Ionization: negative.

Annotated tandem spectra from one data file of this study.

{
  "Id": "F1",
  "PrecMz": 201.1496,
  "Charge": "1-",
  "ms2": {"59.0133": [100, "C2H3O2-"], "69.9839": 4}
}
Likely formula C11H22O3 ([M-H]-, ion C11H21O3-). Confidence 0.99.

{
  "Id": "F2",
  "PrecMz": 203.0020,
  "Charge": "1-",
  "ms2": {"59.0134": [8, "C2H3O2-"], "79.9572": 46, "107.0073": 6, "108.0215": [44, "C6H4O2-•"], "123.0452": [100, "C7H7O2- (loss of SO3)"], "141.0917": 7, "143.0708": 22, "158.9220": 7, "171.1869": 6, "174.9183": 14, "192.9292": 41, "203.0020": [44, "precursor"]}
}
Likely formula C7H8O5S ([M-H]-, ion C7H7O5S-). Likely class: Organic sulfuric acids and derivatives. Confidence 0.99.
Ranked candidates for C7H8O5S [M-H]-: 2-Methoxyphenol sulfate, COc1ccccc1OS(=O)(=O)O, p=28%; not listed, p=72%

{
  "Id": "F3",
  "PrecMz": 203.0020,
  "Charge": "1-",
  "ms2": {"59.0133": [7, "C2H3O2-"], "76.9696": 3, "79.9573": 21, "108.0216": 9, "122.0372": 4, "123.0451": [100, "C7H7O2- (loss of SO3)"], "192.9282": 8, "203.0021": [32, "precursor"]}
}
Likely formula C7H8O5S ([M-H]-, ion C7H7O5S-). Likely class: Organic sulfuric acids and derivatives. Confidence 0.98.

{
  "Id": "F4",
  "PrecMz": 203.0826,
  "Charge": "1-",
  "ms2": {"72.0088": [12, "C2H2NO2-"], "74.0245": [48, "C2H4NO2- glycinate"], "116.0505": [100, "C8H6N- (*c1c[nH]c2ccccc12)"], "123.0451": 4, "142.0662": [27, "C10H8N- (loss of CH3NO2)"], "159.0927": [11, "C10H11N2- (loss of CO2)"], "203.0818": [33, "precursor"]}
}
Tryptophan, C11H12N2O2, [M-H]-, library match (level 2). SMILES NC(Cc1c[nH]c2ccccc12)C(=O)O Isomers are not excluded.

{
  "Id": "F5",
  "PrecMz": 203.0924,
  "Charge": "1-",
  "ms2": {"59.0133": [45, "C2H3O2-"], "69.9161": 8, "74.0244": 11, "79.9571": 19, "97.0657": [10, "C6H9O-"], "108.0216": [38, "C6H4O2-•"], "116.0504": 22, "123.0451": [43, "C7H7O2- (loss of C2H8O3)"], "125.0605": [10, "C7H9O2- (loss of C2H6O3)"], "141.0917": [39, "C8H13O2- (loss of CH2O3)"], "143.0711": [100, "C7H11O3- (loss of C2H4O2)"], "192.9286": 3, "203.0918": [9, "precursor"]}
}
Ion formula C9H15O5-; adduct and structure open. Likely class: Hydroxy acids and derivatives. Confidence 1.00.

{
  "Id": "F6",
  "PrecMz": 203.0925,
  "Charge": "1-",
  "ms2": {"69.8954": 18, "71.0498": [13, "C4H7O-"], "85.0655": [5, "C5H9O-"], "109.1123": 3, "113.0971": [27, "C7H13O- (loss of C2H2O4)"], "123.0815": [16, "C8H11O- (loss of CH4O4)"], "124.0399": 4, "133.9057": 3, "141.0921": [100, "C8H13O2- (loss of CH2O3)"], "158.9231": 4, "159.1021": [5, "C8H15O3- (loss of CO2)"], "174.9178": 32, "176.9334": 4, "185.0815": [32, "C9H13O4- (loss of H2O)"], "192.9289": 45, "203.0928": [83, "precursor"]}
}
Likely formula C9H16O5 ([M-H]-, ion C9H15O5-). Confidence 0.99.
Ranked candidates for C9H16O5 [M-H]-: 5-hydroxynonanedioic acid, O=C(O)CCCC(O)CCCC(=O)O (in silico), p=9%; 4-hydroxynonanedioic acid, O=C(O)CCCCC(O)CCC(=O)O, p=3%; not listed, p=88%

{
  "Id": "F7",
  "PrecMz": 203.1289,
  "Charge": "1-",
  "ms2": {"59.0133": [8, "C2H3O2-"], "79.9571": 9, "99.0814": [9, "C6H11O-"], "101.0344": 1, "115.9331": 2, "123.0452": [34, "C7H7O2- (loss of C3H12O2)"], "141.0925": [2, "C8H13O2- (loss of C2H6O2)"], "143.0715": [2, "C7H11O3- (loss of C3H8O)"], "174.9185": 10, "185.1181": [3, "C10H17O3- (loss of H2O)"], "192.9293": 14, "203.1290": [100, "precursor"]}
}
Ion formula C10H19O4-; adduct and structure open. Confidence 0.98.

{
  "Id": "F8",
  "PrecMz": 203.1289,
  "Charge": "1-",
  "ms2": {"59.0134": [100, "C2H3O2-"], "69.8941": 14, "85.0657": [6, "C5H9O-"], "123.0450": [10, "C7H7O2- (loss of C3H12O2)"], "143.1078": [9, "C8H15O2- (loss of C2H4O2)"], "158.9234": 3, "174.9182": 27, "176.9337": 5, "192.9286": 41, "203.1283": [4, "precursor"]}
}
Ion formula C10H19O4-; adduct and structure open. Confidence 0.99.
Ranked candidates for C10H20O4 [M-H]-: 3,9-dihydroxydecanoic acid, CC(O)CCCCCC(O)CC(=O)O, p=12%; 3,10-Dihydroxydecanoic acid, O=C(O)CC(O)CCCCCCCO, p=7%; not listed, p=81%

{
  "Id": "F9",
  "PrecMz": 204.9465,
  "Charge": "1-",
  "ms2": {"124.9800": 20, "125.8734": 7, "160.9566": [100, "C6H3Cl2O- (loss of CO2)"], "204.9464": [30, "precursor"]}
}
Likely formula C7H4Cl2O3 ([M-H]-, ion C7H3Cl2O3-). Likely class: Benzene and substituted derivatives. Confidence 0.98.
Ranked candidates for C7H4Cl2O3 [M-H]-: 3,5-Dichlorosalicylic acid, O=C(O)c1cc(Cl)cc(Cl)c1O, p=22%; 3,5-Dichloro-4-hydroxybenzoic acid, O=C(O)c1cc(Cl)c(O)c(Cl)c1, p=13%; 3,6-dichloro-2-hydroxybenzoic acid, O=C(O)c1c(Cl)ccc(Cl)c1O, p=3%; not listed, p=62%

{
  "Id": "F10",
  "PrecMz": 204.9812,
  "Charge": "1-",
  "ms2": {"79.9570": 12, "123.0086": 7, "125.0244": [100, "C6H5O3- (loss of SO3)"], "125.8730": 10, "176.8973": 4, "204.9810": [31, "precursor"]}
}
Likely formula C6H6O6S ([M-H]-, ion C6H5O6S-). Likely class: Organic sulfuric acids and derivatives. Confidence 0.99.
Ranked candidates for C6H6O6S [M-H]-: Pyrogallol-2-O-sulfate, O=S(=O)(O)Oc1c(O)cccc1O, p=6%; 4-hydroxycatechol sulfate, O=S(=O)(O)Oc1cc(O)ccc1O, p=6%; Pyrogallol-1-O-sulphate, O=S(=O)(O)Oc1cccc(O)c1O, p=4%; (3,4-dihydroxyphenyl) hydrogen sulfate, O=S(=O)(O)Oc1ccc(O)c(O)c1 (in silico), p=4%; not listed, p=80%

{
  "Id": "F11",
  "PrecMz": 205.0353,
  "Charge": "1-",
  "ms2": {"71.0498": [12, "C4H7O-"], "87.0088": [19, "C3H3O3-"], "99.0447": [11, "C5H7O2-"], "101.0244": [5, "C4H5O3-"], "125.0245": [100, "C6H5O3- (loss of CH4O4)"], "125.8732": 24, "160.8416": 3, "176.8974": 9, "205.0352": [3, "precursor"]}
}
[M-H]- of C7H10O7. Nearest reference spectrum 2-methylcitrate, CC(C(=O)O)C(O)(CC(=O)O)C(=O)O; the fit is partial, so an isomer is as likely. (Organic acids and derivatives > Carboxylic acids and derivatives)

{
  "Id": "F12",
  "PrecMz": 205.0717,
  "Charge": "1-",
  "ms2": {"59.0134": [100, "C2H3O2-"], "60.9932": [6, "CHO3-"], "69.0775": 5, "111.0750": 17, "125.0249": [43, "C6H5O3- (loss of C2H8O3)"], "140.1674": 5, "141.9126": 6, "143.0713": [59, "C7H11O3- (loss of CH2O3)"], "145.0507": [95, "C6H9O4- (loss of C2H4O2)"], "187.0621": 18, "205.0708": [6, "precursor"]}
}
Ion formula C8H13O6-; adduct and structure open. Confidence 1.00.

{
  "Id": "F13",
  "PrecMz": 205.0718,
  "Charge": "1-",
  "ms2": {"59.0134": [100, "C2H3O2-"], "69.0342": [30, "C4H5O-"], "75.8858": 7, "113.0241": [64, "C5H5O3- (loss of C3H8O3)"], "125.0243": [9, "C6H5O3- (loss of C2H8O3)"], "125.0611": [17, "C7H9O2- (loss of CH4O4)"], "131.0345": [41, "C5H7O4- (loss of C3H6O2)"], "145.0868": 15}
}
Ion formula C8H13O6-; adduct and structure open. Confidence 1.00.

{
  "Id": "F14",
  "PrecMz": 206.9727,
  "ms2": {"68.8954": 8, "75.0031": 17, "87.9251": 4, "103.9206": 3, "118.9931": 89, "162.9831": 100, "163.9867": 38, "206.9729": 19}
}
No confident match or formula.

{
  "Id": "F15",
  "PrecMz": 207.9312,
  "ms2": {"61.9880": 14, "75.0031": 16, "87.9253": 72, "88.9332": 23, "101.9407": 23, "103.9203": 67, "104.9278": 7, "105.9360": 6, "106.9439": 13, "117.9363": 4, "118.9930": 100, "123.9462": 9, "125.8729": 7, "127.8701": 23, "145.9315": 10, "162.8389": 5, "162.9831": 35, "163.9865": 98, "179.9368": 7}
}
Unassigned.

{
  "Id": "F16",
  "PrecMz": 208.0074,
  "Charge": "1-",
  "ms2": {"164.9889": 31, "180.0124": [100, "C8H6NO2S- (loss of CO)"], "208.0073": [22, "precursor"]}
}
Likely formula C9H7NO3S ([M-H]-, ion C9H6NO3S-). Confidence 0.90.
Ranked candidates for C9H7NO3S [M-H]-: [(4-oxo-6H-cyclopenta[b]thiophen-5-ylidene)amino] acetate, CC(=O)ON=C1Cc2sccc2C1=O, p=8%; 7-acetyl-4-hydroxy-3H-1,3-benzothiazol-2-one, CC(=O)c1ccc(O)c2[nH]c(=O)sc12, p=5%; not listed, p=87%

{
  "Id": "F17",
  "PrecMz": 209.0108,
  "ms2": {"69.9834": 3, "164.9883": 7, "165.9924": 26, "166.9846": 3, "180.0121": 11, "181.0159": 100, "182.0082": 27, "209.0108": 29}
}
No annotation.

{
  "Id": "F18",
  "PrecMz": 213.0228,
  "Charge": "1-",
  "ms2": {"79.9572": 25, "133.0659": [100, "C9H9O- (loss of SO3)"], "213.0228": [42, "precursor"]}
}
Likely formula C9H10O4S ([M-H]-, ion C9H9O4S-). Likely class: Organic sulfuric acids and derivatives. Confidence 1.00.
Ranked candidates for C9H10O4S [M-H]-: (4-prop-1-enylphenyl) hydrogen sulfate, CC=Cc1ccc(OS(=O)(=O)O)cc1 (in silico), p=13%; not listed, p=87%

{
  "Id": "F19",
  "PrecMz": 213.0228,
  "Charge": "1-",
  "ms2": {"79.9572": 15, "133.0658": [100, "C9H9O- (loss of SO3)"], "213.0228": [25, "precursor"]}
}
Likely formula C9H10O4S ([M-H]-, ion C9H9O4S-). Likely class: Organic sulfuric acids and derivatives. Confidence 1.00.
Ranked candidates for C9H10O4S [M-H]-: (4-prop-1-enylphenyl) hydrogen sulfate, CC=Cc1ccc(OS(=O)(=O)O)cc1 (in silico), p=13%; not listed, p=87%

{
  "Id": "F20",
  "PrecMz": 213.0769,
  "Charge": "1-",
  "ms2": {"57.0339": [18, "C3H5O-"], "59.0135": [25, "C2H3O2-"], "70.0950": 59, "71.0499": [96, "C4H7O-"], "83.9384": 9, "97.0664": [50, "C6H9O-"], "115.0397": [36, "C5H7O3- (loss of C5H6O2)"], "123.9421": 11, "125.0971": [37, "C8H13O- (loss of C2O4)"], "151.0760": [39, "C9H11O2- (loss of CH2O3)"], "169.0862": [100, "C9H13O3- (loss of CO2)"], "208.9299": 9, "213.0769": [46, "precursor"]}
}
Likely formula C10H14O5 ([M-H]-, ion C10H13O5-). Confidence 0.98.
Ranked candidates for C10H14O5 [M-H]-: 5-(2-methyl-5-oxooxolan-2-yl)-4-oxopentanoic acid, CC1(CC(=O)CCC(=O)O)CCC(=O)O1, p=12%; CC12CCCC(CCC(=O)O)(OC1=O)O2, p=11%; 3-(3-acetyl-2-methyl-5-oxooxolan-2-yl)propanoic acid, CC(=O)C1CC(=O)OC1(C)CCC(=O)O, p=7%; not listed, p=70%

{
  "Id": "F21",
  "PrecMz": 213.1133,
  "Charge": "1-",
  "ms2": {"57.0341": [62, "C3H5O-"], "59.0133": [17, "C2H3O2-"], "62.0378": 2, "69.9058": 16, "70.0054": 3, "71.0499": [76, "C4H7O-"], "76.9655": 3, "83.0501": [5, "C5H7O-"], "85.0660": [4, "C5H9O-"], "88.8813": 3, "96.9587": 2, "100.0925": 3, "100.9035": 3, "111.0816": [3, "C7H11O-"], "125.0968": 3, "129.0556": [19, "C6H9O3- (loss of C5H8O)"], "141.0550": [4, "C7H9O3- (loss of C4H8O)"], "151.1128": [7, "C10H15O- (loss of CH2O3)"], "158.8173": 2, "169.1232": [48, "C10H17O2- (loss of CO2)"], "195.1022": [21, "C11H15O3- (loss of H2O)"], "213.1133": [100, "precursor"]}
}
Likely formula C11H18O4 ([M-H]-, ion C11H17O4-). Confidence 0.98.

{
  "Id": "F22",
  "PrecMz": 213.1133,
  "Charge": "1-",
  "ms2": {"57.0339": [25, "C3H5O-"], "59.0133": [100, "C2H3O2-"], "71.0136": [6, "C3H3O2-"], "81.0345": [6, "C5H5O-"], "97.0657": [12, "C6H9O-"], "135.0293": 5, "141.0922": [34, "C8H13O2- (loss of C3H4O2)"], "143.0711": [9, "C7H11O3- (loss of C4H6O)"], "151.9439": 5, "155.0719": [7, "C8H11O3- (loss of C3H6O)"], "194.9901": 4, "195.1021": [36, "C11H15O3- (loss of H2O)"], "213.1133": [36, "precursor"]}
}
Likely formula C11H18O4 ([M-H]-, ion C11H17O4-). Likely class: Fatty Acyls. Confidence 0.99.
Ranked candidates for C11H18O4 [M-H]-: CC(=O)CCCCC(=O)CCCC(=O)O (in silico), p=15%; not listed, p=85%

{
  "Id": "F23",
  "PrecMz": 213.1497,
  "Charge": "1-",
  "ms2": {"61.9876": 3, "71.0499": [34, "C4H7O-"], "120.8997": 6, "167.1429": 3, "169.1602": [82, "C11H21O- (loss of CO2)"], "184.9030": 3, "195.1395": [17, "C12H19O2- (loss of H2O)"], "213.1498": [100, "precursor"]}
}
Likely formula C12H22O3 ([M-H]-, ion C12H21O3-). Confidence 0.99.
Ranked candidates for C12H22O3 [M-H]-: 10-oxododecanoic acid, CCC(=O)CCCCCCCCC(=O)O, p=12%; 4-keto lauric acid, CCCCCCCCC(=O)CCC(=O)O, p=4%; not listed, p=84%

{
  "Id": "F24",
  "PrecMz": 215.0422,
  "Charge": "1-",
  "ms2": {"61.9881": 8, "70.0099": 8, "70.9825": 4, "97.0044": [50, "C3HN2O2-"], "125.8735": 3, "140.0102": [100, "C4H2N3O3- (loss of C2H5NO2)"], "147.0661": 3, "183.0159": [5, "C5H3N4O4- (loss of CH4O)"]}
}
Likely formula C6H8N4O5 ([M-H]-, ion C6H7N4O5-). Confidence 0.98.

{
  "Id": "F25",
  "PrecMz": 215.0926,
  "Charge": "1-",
  "ms2": {"59.0135": [5, "C2H3O2-"], "61.9878": 20, "69.8832": 18, "71.0496": [6, "C4H7O-"], "83.0497": 7, "95.0504": [4, "C6H7O-"], "97.0658": [26, "C6H9O-"], "99.0087": [97, "C4H3O3-"], "99.0811": 4, "117.0713": 4, "122.8932": 8, "125.0979": [3, "C8H13O- (loss of C2H2O4)"], "125.8727": 24, "126.9851": 3, "127.1124": [14, "C8H15O- (loss of C2O4)"], "135.0812": [18, "C9H11O- (loss of CH4O4)"], "153.0921": [79, "C9H13O2- (loss of CH2O3)"], "159.9361": 6, "171.1023": [8, "C9H15O3- (loss of CO2)"], "179.0716": [10, "C10H11O3- (loss of 2 H2O)"], "197.0821": [75, "C10H13O4- (loss of H2O)"], "215.0926": [100, "precursor"]}
}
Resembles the [M-H]- spectrum of 4-Oxododecanedioic acid (O=C(O)CCCCCCCC(=O)CCC(=O)O, m/z 243.1238); the precursor differs by -C2H4. Ion C10H15O5-, neutral C10H16O5. The formula is firmer than the structure.
